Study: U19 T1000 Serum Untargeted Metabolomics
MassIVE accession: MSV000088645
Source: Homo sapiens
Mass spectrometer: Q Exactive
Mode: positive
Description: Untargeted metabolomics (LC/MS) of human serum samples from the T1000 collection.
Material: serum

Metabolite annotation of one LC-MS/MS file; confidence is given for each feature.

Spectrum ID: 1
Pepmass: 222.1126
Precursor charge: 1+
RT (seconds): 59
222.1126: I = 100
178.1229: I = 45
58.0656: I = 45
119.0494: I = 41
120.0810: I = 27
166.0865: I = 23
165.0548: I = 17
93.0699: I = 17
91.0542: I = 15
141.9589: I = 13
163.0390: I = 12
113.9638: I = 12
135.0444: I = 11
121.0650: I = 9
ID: Composition C12H16NO3+; not identified further. Estimated probability 1.00.
Peaks:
- 58.0656 = C3H8N+
- 91.0542 = C7H7+
- 93.0699 = C7H9+
- 119.0494 = C8H7O+
- 120.0810 = C8H10N+
- 121.0650 = C8H9O+
- 135.0444 = C8H7O2+ (C4H9NO lost)
- 163.0390 = C9H7O3+ (C3H9N lost)
- 165.0548 = C9H9O3+ (C3H7N lost)
- 166.0865 = C9H12NO2+ (C3H4O lost)
- 178.1229 = C11H16NO+ (CO2 lost)
- 222.1126 = C12H16NO3+ precursor

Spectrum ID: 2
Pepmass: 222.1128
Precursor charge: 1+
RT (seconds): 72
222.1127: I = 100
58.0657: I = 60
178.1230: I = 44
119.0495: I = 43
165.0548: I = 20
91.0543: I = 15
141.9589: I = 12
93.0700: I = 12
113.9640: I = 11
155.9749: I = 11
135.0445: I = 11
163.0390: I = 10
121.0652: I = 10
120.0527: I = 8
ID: Composition C12H16NO3+; not identified further. Estimated probability 1.00.
Peaks:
- 58.0657 = C3H8N+
- 91.0543 = C7H7+
- 93.0700 = C7H9+
- 119.0495 = C8H7O+
- 121.0652 = C8H9O+
- 135.0445 = C8H7O2+ (C4H9NO lost)
- 163.0390 = C9H7O3+ (C3H9N lost)
- 165.0548 = C9H9O3+ (C3H7N lost)
- 178.1230 = C11H16NO+ (CO2 lost)
- 222.1127 = C12H16NO3+ precursor

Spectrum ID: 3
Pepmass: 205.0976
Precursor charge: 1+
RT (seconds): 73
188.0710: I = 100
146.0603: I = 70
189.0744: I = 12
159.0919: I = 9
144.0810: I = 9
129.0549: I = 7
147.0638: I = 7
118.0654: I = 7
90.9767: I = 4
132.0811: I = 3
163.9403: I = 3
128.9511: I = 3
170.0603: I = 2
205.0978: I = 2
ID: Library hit: Tryptophan; C11H12N2O2; [M+H]+; NC(Cc1c[nH]c2ccccc12)C(=O)O. Alternative with the same formula: O=C(O)CNCc1c[nH]c2ccccc12. Class: Organoheterocyclic compounds / Indoles and derivatives.
Peaks:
- 118.0654 = C8H8N+ (C3H5NO2 lost)
- 132.0811 = C9H10N+ (C2H3NO2 lost)
- 144.0810 = C10H10N+ (CH3NO2 lost)
- 146.0603 = C9H8NO+ (C2H5NO lost)
- 159.0919 = C10H11N2+ (CH2O2 lost)
- 170.0603 = C11H8NO+ (H2O + NH3 lost)
- 188.0710 = C11H10NO2+ (NH3 lost)
- 205.0978 = C11H13N2O2+ precursor

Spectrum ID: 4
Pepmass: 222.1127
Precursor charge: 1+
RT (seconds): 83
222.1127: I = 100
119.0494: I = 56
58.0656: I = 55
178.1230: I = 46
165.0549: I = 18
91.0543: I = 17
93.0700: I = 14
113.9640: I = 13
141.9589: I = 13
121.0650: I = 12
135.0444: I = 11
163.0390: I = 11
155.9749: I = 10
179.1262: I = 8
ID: Composition C12H16NO3+; not identified further. Estimated probability 1.00.
Peaks:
- 58.0656 = C3H8N+
- 91.0543 = C7H7+
- 93.0700 = C7H9+
- 119.0494 = C8H7O+
- 121.0650 = C8H9O+
- 135.0444 = C8H7O2+ (C4H9NO lost)
- 163.0390 = C9H7O3+ (C3H9N lost)
- 165.0549 = C9H9O3+ (C3H7N lost)
- 178.1230 = C11H16NO+ (CO2 lost)
- 222.1127 = C12H16NO3+ precursor

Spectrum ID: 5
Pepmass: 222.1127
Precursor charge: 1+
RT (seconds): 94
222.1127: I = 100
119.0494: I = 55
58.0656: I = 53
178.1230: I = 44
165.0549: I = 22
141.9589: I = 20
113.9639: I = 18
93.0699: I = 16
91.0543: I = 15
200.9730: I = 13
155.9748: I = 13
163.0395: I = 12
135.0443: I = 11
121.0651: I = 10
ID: Composition C12H16NO3+; not identified further. Estimated probability 1.00.
Peaks:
- 58.0656 = C3H8N+
- 91.0543 = C7H7+
- 93.0699 = C7H9+
- 119.0494 = C8H7O+
- 121.0651 = C8H9O+
- 135.0443 = C8H7O2+ (C4H9NO lost)
- 163.0395 = C9H7O3+ (C3H9N lost)
- 165.0549 = C9H9O3+ (C3H7N lost)
- 178.1230 = C11H16NO+ (CO2 lost)
- 222.1127 = C12H16NO3+ precursor

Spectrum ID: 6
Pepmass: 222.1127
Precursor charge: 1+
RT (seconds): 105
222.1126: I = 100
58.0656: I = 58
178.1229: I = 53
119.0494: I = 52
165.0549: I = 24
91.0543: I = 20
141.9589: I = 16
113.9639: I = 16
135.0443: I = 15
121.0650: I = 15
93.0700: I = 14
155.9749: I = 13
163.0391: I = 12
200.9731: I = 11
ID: Composition C12H16NO3+; not identified further. Estimated probability 1.00.
Peaks:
- 58.0656 = C3H8N+
- 91.0543 = C7H7+
- 93.0700 = C7H9+
- 119.0494 = C8H7O+
- 121.0650 = C8H9O+
- 135.0443 = C8H7O2+ (C4H9NO lost)
- 163.0391 = C9H7O3+ (C3H9N lost)
- 165.0549 = C9H9O3+ (C3H7N lost)
- 178.1229 = C11H16NO+ (CO2 lost)
- 222.1126 = C12H16NO3+ precursor

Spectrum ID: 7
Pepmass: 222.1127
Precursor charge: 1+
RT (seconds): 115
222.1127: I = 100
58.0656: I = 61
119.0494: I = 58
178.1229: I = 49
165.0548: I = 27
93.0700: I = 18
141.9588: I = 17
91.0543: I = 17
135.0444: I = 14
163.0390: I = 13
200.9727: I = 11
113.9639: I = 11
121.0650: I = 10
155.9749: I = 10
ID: Composition C12H16NO3+; not identified further. Estimated probability 1.00.
Peaks:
- 58.0656 = C3H8N+
- 91.0543 = C7H7+
- 93.0700 = C7H9+
- 119.0494 = C8H7O+
- 121.0650 = C8H9O+
- 135.0444 = C8H7O2+ (C4H9NO lost)
- 163.0390 = C9H7O3+ (C3H9N lost)
- 165.0548 = C9H9O3+ (C3H7N lost)
- 178.1229 = C11H16NO+ (CO2 lost)
- 222.1127 = C12H16NO3+ precursor

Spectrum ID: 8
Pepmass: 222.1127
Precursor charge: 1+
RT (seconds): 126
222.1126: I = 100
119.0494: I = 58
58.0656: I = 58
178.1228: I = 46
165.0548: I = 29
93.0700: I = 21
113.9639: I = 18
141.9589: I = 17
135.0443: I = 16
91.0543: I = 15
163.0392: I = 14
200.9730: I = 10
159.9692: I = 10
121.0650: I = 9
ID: Composition C12H16NO3+; not identified further. Estimated probability 1.00.
Peaks:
- 58.0656 = C3H8N+
- 91.0543 = C7H7+
- 93.0700 = C7H9+
- 119.0494 = C8H7O+
- 121.0650 = C8H9O+
- 135.0443 = C8H7O2+ (C4H9NO lost)
- 163.0392 = C9H7O3+ (C3H9N lost)
- 165.0548 = C9H9O3+ (C3H7N lost)
- 178.1228 = C11H16NO+ (CO2 lost)
- 222.1126 = C12H16NO3+ precursor

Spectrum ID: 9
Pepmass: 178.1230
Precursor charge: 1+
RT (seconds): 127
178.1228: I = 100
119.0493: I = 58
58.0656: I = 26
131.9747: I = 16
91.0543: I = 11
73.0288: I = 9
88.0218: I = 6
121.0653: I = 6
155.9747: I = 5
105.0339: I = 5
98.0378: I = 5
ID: Composition C11H16NO+; not identified further. Estimated probability 1.00.
Possible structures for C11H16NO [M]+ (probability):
- trimethyl(phenacyl)azanium, C[N+](C)(C)CC(=O)c1ccccc1, p=0.26
- (2-formylphenyl)methyl-trimethylazanium, C[N+](C)(C)Cc1ccccc1C=O, p=0.20
- (3-formylphenyl)methyl-trimethylazanium, C[N+](C)(C)Cc1cccc(C=O)c1, p=0.13
- [(E)-2-(4-hydroxyphenyl)ethenyl]-trimethylazanium, C[N+](C)(C)C=Cc1ccc(O)cc1, p=0.12
- (4-formylphenyl)methyl-trimethylazanium, C[N+](C)(C)Cc1ccc(C=O)cc1, p=0.05
- other, p=0.24
Peaks:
- 58.0656 = C3H8N+
- 91.0543 = C7H7+ (C4H9NO lost)
- 105.0339 = C7H5O+ (C4H11N lost)
- 119.0493 = C8H7O+ (C3H9N lost)
- 121.0653 = C8H9O+ (C3H7N lost)
- 178.1228 = C11H16NO+ precursor

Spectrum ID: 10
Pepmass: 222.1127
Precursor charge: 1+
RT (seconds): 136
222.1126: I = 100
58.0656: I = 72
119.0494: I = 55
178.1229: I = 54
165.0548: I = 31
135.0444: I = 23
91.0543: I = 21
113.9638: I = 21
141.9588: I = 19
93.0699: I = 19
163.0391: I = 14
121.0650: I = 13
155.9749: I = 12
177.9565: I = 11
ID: Composition C12H16NO3+; not identified further. Estimated probability 1.00.
Peaks:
- 58.0656 = C3H8N+
- 91.0543 = C7H7+
- 93.0699 = C7H9+
- 119.0494 = C8H7O+
- 121.0650 = C8H9O+
- 135.0444 = C8H7O2+ (C4H9NO lost)
- 163.0391 = C9H7O3+ (C3H9N lost)
- 165.0548 = C9H9O3+ (C3H7N lost)
- 178.1229 = C11H16NO+ (CO2 lost)
- 222.1126 = C12H16NO3+ precursor

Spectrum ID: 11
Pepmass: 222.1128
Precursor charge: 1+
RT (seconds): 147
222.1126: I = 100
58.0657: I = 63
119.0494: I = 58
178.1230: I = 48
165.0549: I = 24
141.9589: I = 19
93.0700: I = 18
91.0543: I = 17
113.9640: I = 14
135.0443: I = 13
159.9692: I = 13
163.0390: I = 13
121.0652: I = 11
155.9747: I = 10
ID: Composition C12H16NO3+; not identified further. Estimated probability 1.00.
Peaks:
- 58.0657 = C3H8N+
- 91.0543 = C7H7+
- 93.0700 = C7H9+
- 119.0494 = C8H7O+
- 121.0652 = C8H9O+
- 135.0443 = C8H7O2+ (C4H9NO lost)
- 163.0390 = C9H7O3+ (C3H9N lost)
- 165.0549 = C9H9O3+ (C3H7N lost)
- 178.1230 = C11H16NO+ (CO2 lost)
- 222.1126 = C12H16NO3+ precursor

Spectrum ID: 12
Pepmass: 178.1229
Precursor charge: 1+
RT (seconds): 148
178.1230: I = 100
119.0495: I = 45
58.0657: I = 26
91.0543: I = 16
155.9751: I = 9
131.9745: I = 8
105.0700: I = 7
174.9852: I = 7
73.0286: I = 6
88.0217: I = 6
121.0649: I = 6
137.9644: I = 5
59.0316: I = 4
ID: Composition C11H16NO+; not identified further. Estimated probability 1.00.
Possible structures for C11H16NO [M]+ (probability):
- trimethyl(phenacyl)azanium, C[N+](C)(C)CC(=O)c1ccccc1, p=0.23
- (3-formylphenyl)methyl-trimethylazanium, C[N+](C)(C)Cc1cccc(C=O)c1, p=0.18
- (2-formylphenyl)methyl-trimethylazanium, C[N+](C)(C)Cc1ccccc1C=O, p=0.17
- (4-formylphenyl)methyl-trimethylazanium, C[N+](C)(C)Cc1ccc(C=O)cc1, p=0.04
- other, p=0.38
Peaks:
- 58.0657 = C3H8N+
- 91.0543 = C7H7+ (C4H9NO lost)
- 105.0700 = C8H9+ (C3H7NO lost)
- 119.0495 = C8H7O+ (C3H9N lost)
- 121.0649 = C8H9O+ (C3H7N lost)
- 178.1230 = C11H16NO+ precursor

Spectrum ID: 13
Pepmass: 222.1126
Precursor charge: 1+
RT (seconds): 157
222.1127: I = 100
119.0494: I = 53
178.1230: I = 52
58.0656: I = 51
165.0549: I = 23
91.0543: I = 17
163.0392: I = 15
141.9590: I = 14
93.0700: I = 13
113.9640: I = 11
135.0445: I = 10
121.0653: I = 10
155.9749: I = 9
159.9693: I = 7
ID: Composition C12H16NO3+; not identified further. Estimated probability 1.00.
Peaks:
- 58.0656 = C3H8N+
- 91.0543 = C7H7+
- 93.0700 = C7H9+
- 119.0494 = C8H7O+
- 121.0653 = C8H9O+
- 135.0445 = C8H7O2+ (C4H9NO lost)
- 163.0392 = C9H7O3+ (C3H9N lost)
- 165.0549 = C9H9O3+ (C3H7N lost)
- 178.1230 = C11H16NO+ (CO2 lost)
- 222.1127 = C12H16NO3+ precursor

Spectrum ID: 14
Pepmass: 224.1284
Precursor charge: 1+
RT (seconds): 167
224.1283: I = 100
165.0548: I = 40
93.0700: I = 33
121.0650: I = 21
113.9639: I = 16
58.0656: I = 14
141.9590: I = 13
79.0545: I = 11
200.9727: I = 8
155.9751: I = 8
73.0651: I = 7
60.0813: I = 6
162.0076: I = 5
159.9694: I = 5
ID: Composition C12H18NO3+; not identified further. Possibly formed in the source. Estimated probability 1.00.
Peaks:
- 58.0656 = C3H8N+
- 60.0813 = C3H10N+
- 73.0651 = C4H9O+
- 79.0545 = C6H7+
- 93.0700 = C7H9+
- 121.0650 = C8H9O+
- 165.0548 = C9H9O3+ (C3H9N lost)
- 224.1283 = C12H18NO3+ precursor

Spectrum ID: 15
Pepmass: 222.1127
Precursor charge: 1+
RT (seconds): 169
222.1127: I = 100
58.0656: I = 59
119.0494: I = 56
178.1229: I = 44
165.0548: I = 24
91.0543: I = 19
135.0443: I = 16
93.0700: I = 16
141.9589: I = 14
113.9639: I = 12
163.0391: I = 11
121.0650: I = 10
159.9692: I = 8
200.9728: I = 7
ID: Composition C12H16NO3+; not identified further. Estimated probability 1.00.
Peaks:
- 58.0656 = C3H8N+
- 91.0543 = C7H7+
- 93.0700 = C7H9+
- 119.0494 = C8H7O+
- 121.0650 = C8H9O+
- 135.0443 = C8H7O2+ (C4H9NO lost)
- 163.0391 = C9H7O3+ (C3H9N lost)
- 165.0548 = C9H9O3+ (C3H7N lost)
- 178.1229 = C11H16NO+ (CO2 lost)
- 222.1127 = C12H16NO3+ precursor

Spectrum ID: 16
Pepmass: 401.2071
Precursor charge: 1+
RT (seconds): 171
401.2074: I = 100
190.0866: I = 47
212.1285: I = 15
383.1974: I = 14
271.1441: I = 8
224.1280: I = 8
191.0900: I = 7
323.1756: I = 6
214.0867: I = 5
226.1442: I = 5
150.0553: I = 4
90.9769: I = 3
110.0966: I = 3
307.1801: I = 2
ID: Composition C22H29N2O5+; not identified further. Estimated probability 0.99.
Peaks:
- 110.0966 = C7H12N+
- 150.0553 = C8H8NO2+
- 190.0866 = C11H12NO2+
- 212.1285 = C11H18NO3+
- 214.0867 = C13H12NO2+
- 224.1280 = C12H18NO3+
- 226.1442 = C12H20NO3+
- 271.1441 = C16H19N2O2+
- 307.1801 = C20H23N2O+ (C2H6O4 lost)
- 323.1756 = C20H23N2O2+ (C2H6O3 lost)
- 383.1974 = C22H27N2O4+ (H2O lost)
- 401.2074 = C22H29N2O5+ precursor

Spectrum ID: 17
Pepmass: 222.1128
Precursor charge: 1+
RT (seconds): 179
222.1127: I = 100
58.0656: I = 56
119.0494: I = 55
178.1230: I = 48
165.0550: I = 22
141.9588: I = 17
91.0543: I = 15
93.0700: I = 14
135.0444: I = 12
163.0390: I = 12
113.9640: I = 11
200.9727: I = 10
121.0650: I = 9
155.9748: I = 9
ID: Composition C12H16NO3+; not identified further. Estimated probability 1.00.
Peaks:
- 58.0656 = C3H8N+
- 91.0543 = C7H7+
- 93.0700 = C7H9+
- 119.0494 = C8H7O+
- 121.0650 = C8H9O+
- 135.0444 = C8H7O2+ (C4H9NO lost)
- 163.0390 = C9H7O3+ (C3H9N lost)
- 165.0550 = C9H9O3+ (C3H7N lost)
- 178.1230 = C11H16NO+ (CO2 lost)
- 222.1127 = C12H16NO3+ precursor

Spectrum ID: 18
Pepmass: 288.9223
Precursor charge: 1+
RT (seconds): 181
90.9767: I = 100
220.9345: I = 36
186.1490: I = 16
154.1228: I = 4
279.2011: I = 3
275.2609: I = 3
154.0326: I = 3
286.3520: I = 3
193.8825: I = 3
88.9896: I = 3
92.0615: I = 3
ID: Not annotated.

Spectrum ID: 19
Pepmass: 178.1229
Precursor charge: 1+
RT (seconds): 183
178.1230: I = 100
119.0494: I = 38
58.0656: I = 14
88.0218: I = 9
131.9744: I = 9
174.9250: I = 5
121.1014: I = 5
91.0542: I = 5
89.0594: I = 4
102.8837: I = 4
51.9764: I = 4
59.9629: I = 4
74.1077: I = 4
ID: Composition C11H16NO+; not identified further. Estimated probability 1.00.
Possible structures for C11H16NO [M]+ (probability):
- trimethyl(phenacyl)azanium, C[N+](C)(C)CC(=O)c1ccccc1, p=0.26
- (2-formylphenyl)methyl-trimethylazanium, C[N+](C)(C)Cc1ccccc1C=O, p=0.26
- (3-formylphenyl)methyl-trimethylazanium, C[N+](C)(C)Cc1cccc(C=O)c1, p=0.10
- (4-formylphenyl)methyl-trimethylazanium, C[N+](C)(C)Cc1ccc(C=O)cc1, p=0.06
- other, p=0.32
Peaks:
- 58.0656 = C3H8N+
- 91.0542 = C7H7+ (C4H9NO lost)
- 119.0494 = C8H7O+ (C3H9N lost)
- 121.1014 = C9H13+ (C2H3NO lost)
- 178.1230 = C11H16NO+ precursor

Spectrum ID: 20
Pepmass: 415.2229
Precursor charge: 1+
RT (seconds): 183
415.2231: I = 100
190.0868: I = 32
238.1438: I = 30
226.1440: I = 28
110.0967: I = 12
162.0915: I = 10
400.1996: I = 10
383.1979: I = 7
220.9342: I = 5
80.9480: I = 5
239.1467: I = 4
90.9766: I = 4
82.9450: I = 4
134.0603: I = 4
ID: Ion C23H31N2O5+, likely [M+H]+ of C23H30N2O5; structure open. Estimated probability 0.95.
Peaks:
- 110.0967 = C7H12N+
- 134.0603 = C8H8NO+
- 162.0915 = C10H12NO+
- 190.0868 = C11H12NO2+
- 226.1440 = C12H20NO3+
- 238.1438 = C13H20NO3+
- 383.1979 = C22H27N2O4+ (CH4O lost)
- 400.1996 = C22H28N2O5+•
- 415.2231 = C23H31N2O5+ precursor

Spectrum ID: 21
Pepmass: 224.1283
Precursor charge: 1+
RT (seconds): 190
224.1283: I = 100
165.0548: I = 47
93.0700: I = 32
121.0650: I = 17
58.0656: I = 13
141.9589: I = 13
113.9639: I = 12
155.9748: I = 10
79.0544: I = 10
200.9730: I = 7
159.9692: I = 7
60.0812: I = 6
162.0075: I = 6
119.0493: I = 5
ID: Composition C12H18NO3+; not identified further. Estimated probability 1.00.
Peaks:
- 58.0656 = C3H8N+
- 60.0812 = C3H10N+
- 79.0544 = C6H7+
- 93.0700 = C7H9+
- 119.0493 = C8H7O+
- 121.0650 = C8H9O+
- 165.0548 = C9H9O3+ (C3H9N lost)
- 224.1283 = C12H18NO3+ precursor

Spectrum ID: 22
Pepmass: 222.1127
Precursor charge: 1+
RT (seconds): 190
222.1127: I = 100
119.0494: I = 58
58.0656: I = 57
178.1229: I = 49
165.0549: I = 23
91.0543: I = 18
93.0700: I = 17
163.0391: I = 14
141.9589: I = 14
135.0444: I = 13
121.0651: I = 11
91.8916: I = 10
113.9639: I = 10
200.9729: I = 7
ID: Composition C12H16NO3+; not identified further. Estimated probability 1.00.
Peaks:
- 58.0656 = C3H8N+
- 91.0543 = C7H7+
- 93.0700 = C7H9+
- 119.0494 = C8H7O+
- 121.0651 = C8H9O+
- 135.0444 = C8H7O2+ (C4H9NO lost)
- 163.0391 = C9H7O3+ (C3H9N lost)
- 165.0549 = C9H9O3+ (C3H7N lost)
- 178.1229 = C11H16NO+ (CO2 lost)
- 222.1127 = C12H16NO3+ precursor

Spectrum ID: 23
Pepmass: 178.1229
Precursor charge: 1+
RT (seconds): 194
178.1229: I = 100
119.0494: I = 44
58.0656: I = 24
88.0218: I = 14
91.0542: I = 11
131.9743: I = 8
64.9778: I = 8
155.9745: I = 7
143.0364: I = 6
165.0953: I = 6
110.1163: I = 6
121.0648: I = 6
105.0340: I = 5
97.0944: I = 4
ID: Composition C11H16NO+; not identified further. Estimated probability 1.00.
Possible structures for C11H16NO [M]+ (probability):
- trimethyl(phenacyl)azanium, C[N+](C)(C)CC(=O)c1ccccc1, p=0.23
- (3-formylphenyl)methyl-trimethylazanium, C[N+](C)(C)Cc1cccc(C=O)c1, p=0.18
- (2-formylphenyl)methyl-trimethylazanium, C[N+](C)(C)Cc1ccccc1C=O, p=0.17
- (4-formylphenyl)methyl-trimethylazanium, C[N+](C)(C)Cc1ccc(C=O)cc1, p=0.04
- other, p=0.38
Peaks:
- 58.0656 = C3H8N+
- 91.0542 = C7H7+ (C4H9NO lost)
- 105.0340 = C7H5O+ (C4H11N lost)
- 119.0494 = C8H7O+ (C3H9N lost)
- 121.0648 = C8H9O+ (C3H7N lost)
- 178.1229 = C11H16NO+ precursor

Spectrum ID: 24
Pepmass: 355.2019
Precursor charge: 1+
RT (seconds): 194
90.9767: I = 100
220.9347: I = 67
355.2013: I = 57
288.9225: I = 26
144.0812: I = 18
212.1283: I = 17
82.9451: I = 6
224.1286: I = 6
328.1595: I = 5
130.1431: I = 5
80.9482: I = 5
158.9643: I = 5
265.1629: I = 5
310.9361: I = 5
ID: No confident match or formula.

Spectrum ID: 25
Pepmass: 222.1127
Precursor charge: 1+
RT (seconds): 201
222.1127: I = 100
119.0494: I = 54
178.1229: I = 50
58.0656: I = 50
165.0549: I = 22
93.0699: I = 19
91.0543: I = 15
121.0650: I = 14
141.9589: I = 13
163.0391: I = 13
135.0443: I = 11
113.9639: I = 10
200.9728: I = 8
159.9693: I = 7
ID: Composition C12H16NO3+; not identified further. Estimated probability 1.00.
Peaks:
- 58.0656 = C3H8N+
- 91.0543 = C7H7+
- 93.0699 = C7H9+
- 119.0494 = C8H7O+
- 121.0650 = C8H9O+
- 135.0443 = C8H7O2+ (C4H9NO lost)
- 163.0391 = C9H7O3+ (C3H9N lost)
- 165.0549 = C9H9O3+ (C3H7N lost)
- 178.1229 = C11H16NO+ (CO2 lost)
- 222.1127 = C12H16NO3+ precursor

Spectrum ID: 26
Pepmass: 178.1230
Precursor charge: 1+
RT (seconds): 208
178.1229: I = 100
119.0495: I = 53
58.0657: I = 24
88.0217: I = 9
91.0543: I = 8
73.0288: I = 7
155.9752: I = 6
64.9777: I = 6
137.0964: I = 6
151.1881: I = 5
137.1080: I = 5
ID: Composition C11H16NO+; not identified further. Estimated probability 1.00.
Possible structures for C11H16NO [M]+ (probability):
- trimethyl(phenacyl)azanium, C[N+](C)(C)CC(=O)c1ccccc1, p=0.40
- (2-formylphenyl)methyl-trimethylazanium, C[N+](C)(C)Cc1ccccc1C=O, p=0.14
- (3-formylphenyl)methyl-trimethylazanium, C[N+](C)(C)Cc1cccc(C=O)c1, p=0.10
- (4-formylphenyl)methyl-trimethylazanium, C[N+](C)(C)Cc1ccc(C=O)cc1, p=0.03
- other, p=0.33
Peaks:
- 58.0657 = C3H8N+
- 91.0543 = C7H7+ (C4H9NO lost)
- 119.0495 = C8H7O+ (C3H9N lost)
- 137.0964 = C9H13O+ (C2H3N lost)
- 178.1229 = C11H16NO+ precursor

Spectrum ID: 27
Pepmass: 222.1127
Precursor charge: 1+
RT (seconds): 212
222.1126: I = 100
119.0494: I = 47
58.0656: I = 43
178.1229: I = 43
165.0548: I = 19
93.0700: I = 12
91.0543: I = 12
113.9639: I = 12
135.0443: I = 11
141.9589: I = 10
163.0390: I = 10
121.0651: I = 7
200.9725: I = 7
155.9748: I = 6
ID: Composition C12H16NO3+; not identified further. Estimated probability 1.00.
Peaks:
- 58.0656 = C3H8N+
- 91.0543 = C7H7+
- 93.0700 = C7H9+
- 119.0494 = C8H7O+
- 121.0651 = C8H9O+
- 135.0443 = C8H7O2+ (C4H9NO lost)
- 163.0390 = C9H7O3+ (C3H9N lost)
- 165.0548 = C9H9O3+ (C3H7N lost)
- 178.1229 = C11H16NO+ (CO2 lost)
- 222.1126 = C12H16NO3+ precursor

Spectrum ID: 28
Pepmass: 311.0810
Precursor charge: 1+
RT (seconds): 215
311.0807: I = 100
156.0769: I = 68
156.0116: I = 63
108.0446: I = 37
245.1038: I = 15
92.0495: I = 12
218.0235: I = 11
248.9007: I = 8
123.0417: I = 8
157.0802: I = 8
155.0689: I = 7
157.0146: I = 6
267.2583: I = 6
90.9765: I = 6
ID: [M+H]+ of C12H14N4O4S. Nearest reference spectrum Sulfadimethoxine, COc1cc(NS(=O)(=O)c2ccc(N)cc2)nc(OC)n1; the fit is partial, so an isomer is as likely. Could also be Sulfadoxine (COc1ncnc(NS(=O)(=O)c2ccc(N)cc2)c1OC). Belongs to Benzenoids > Benzene and substituted derivatives.
Peaks:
- 92.0495 = C6H6N+
- 108.0446 = C6H6NO+
- 155.0689 = C6H9N3O2+•
- 156.0116 = C6H6NO2S+
- 156.0769 = C6H10N3O2+
- 218.0235 = C6H8N3O4S+ (C6H7N lost)
- 245.1038 = C12H13N4O2+ (H2O2S lost)
- 311.0807 = C12H15N4O4S+ precursor

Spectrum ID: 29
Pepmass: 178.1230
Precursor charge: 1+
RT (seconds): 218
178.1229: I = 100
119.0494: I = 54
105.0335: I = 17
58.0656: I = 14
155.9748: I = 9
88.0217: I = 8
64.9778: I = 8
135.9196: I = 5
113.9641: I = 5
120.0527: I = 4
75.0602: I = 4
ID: Composition C11H16NO+; not identified further. Estimated probability 1.00.
Possible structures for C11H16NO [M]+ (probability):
- trimethyl(phenacyl)azanium, C[N+](C)(C)CC(=O)c1ccccc1, p=0.25
- (2-formylphenyl)methyl-trimethylazanium, C[N+](C)(C)Cc1ccccc1C=O, p=0.11
- trimethyl-(4-methylbenzoyl)azanium, Cc1ccc(C(=O)[N+](C)(C)C)cc1, p=0.05
- other, p=0.59
Peaks:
- 58.0656 = C3H8N+
- 105.0335 = C7H5O+ (C4H11N lost)
- 119.0494 = C8H7O+ (C3H9N lost)
- 178.1229 = C11H16NO+ precursor

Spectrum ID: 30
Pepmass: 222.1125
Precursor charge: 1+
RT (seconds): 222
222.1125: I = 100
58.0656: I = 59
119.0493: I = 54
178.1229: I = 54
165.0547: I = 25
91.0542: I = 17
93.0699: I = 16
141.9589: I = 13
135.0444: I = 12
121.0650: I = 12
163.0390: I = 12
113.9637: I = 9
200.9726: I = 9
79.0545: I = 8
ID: Composition C12H16NO3+; not identified further. Estimated probability 1.00.
Peaks:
- 58.0656 = C3H8N+
- 79.0545 = C6H7+
- 91.0542 = C7H7+
- 93.0699 = C7H9+
- 119.0493 = C8H7O+
- 121.0650 = C8H9O+
- 135.0444 = C8H7O2+ (C4H9NO lost)
- 163.0390 = C9H7O3+ (C3H9N lost)
- 165.0547 = C9H9O3+ (C3H7N lost)
- 178.1229 = C11H16NO+ (CO2 lost)
- 222.1125 = C12H16NO3+ precursor

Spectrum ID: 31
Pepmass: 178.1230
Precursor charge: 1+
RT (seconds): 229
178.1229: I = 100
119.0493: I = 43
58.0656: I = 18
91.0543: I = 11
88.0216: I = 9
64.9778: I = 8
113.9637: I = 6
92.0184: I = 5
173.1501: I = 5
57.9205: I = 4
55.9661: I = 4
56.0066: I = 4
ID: Composition C11H16NO+; not identified further. Estimated probability 1.00.
Possible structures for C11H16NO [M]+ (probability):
- trimethyl(phenacyl)azanium, C[N+](C)(C)CC(=O)c1ccccc1, p=0.30
- (2-formylphenyl)methyl-trimethylazanium, C[N+](C)(C)Cc1ccccc1C=O, p=0.23
- (3-formylphenyl)methyl-trimethylazanium, C[N+](C)(C)Cc1cccc(C=O)c1, p=0.08
- (4-formylphenyl)methyl-trimethylazanium, C[N+](C)(C)Cc1ccc(C=O)cc1, p=0.05
- other, p=0.34
Peaks:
- 58.0656 = C3H8N+
- 91.0543 = C7H7+ (C4H9NO lost)
- 119.0493 = C8H7O+ (C3H9N lost)
- 178.1229 = C11H16NO+ precursor

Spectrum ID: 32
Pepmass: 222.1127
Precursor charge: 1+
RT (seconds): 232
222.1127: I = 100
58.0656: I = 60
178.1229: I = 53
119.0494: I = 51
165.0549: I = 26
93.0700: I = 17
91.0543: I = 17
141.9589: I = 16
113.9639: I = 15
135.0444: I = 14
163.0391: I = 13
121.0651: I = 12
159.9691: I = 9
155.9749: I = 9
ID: Composition C12H16NO3+; not identified further. Estimated probability 1.00.
Peaks:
- 58.0656 = C3H8N+
- 91.0543 = C7H7+
- 93.0700 = C7H9+
- 119.0494 = C8H7O+
- 121.0651 = C8H9O+
- 135.0444 = C8H7O2+ (C4H9NO lost)
- 163.0391 = C9H7O3+ (C3H9N lost)
- 165.0549 = C9H9O3+ (C3H7N lost)
- 178.1229 = C11H16NO+ (CO2 lost)
- 222.1127 = C12H16NO3+ precursor

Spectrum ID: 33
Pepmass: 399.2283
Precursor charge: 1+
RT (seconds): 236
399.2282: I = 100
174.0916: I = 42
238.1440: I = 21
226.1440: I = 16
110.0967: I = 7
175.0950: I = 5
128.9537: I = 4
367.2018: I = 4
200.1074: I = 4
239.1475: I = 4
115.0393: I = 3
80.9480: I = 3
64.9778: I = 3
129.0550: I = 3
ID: Level 3: C23H30N2O4 | [M+H]+ | Mitragynine or isomer | CCC1CN2CCc3c([nH]c4cccc(OC)c34)C2CC1C(=COC)C(=O)OC. Belongs to Alkaloids and derivatives > Corynanthean-type alkaloids.
Peaks:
- 110.0967 = C7H12N+
- 129.0550 = C6H9O3+
- 174.0916 = C11H12NO+
- 200.1074 = C13H14NO+
- 226.1440 = C12H20NO3+
- 238.1440 = C13H20NO3+
- 367.2018 = C22H27N2O3+ (CH4O lost)
- 399.2282 = C23H31N2O4+ precursor
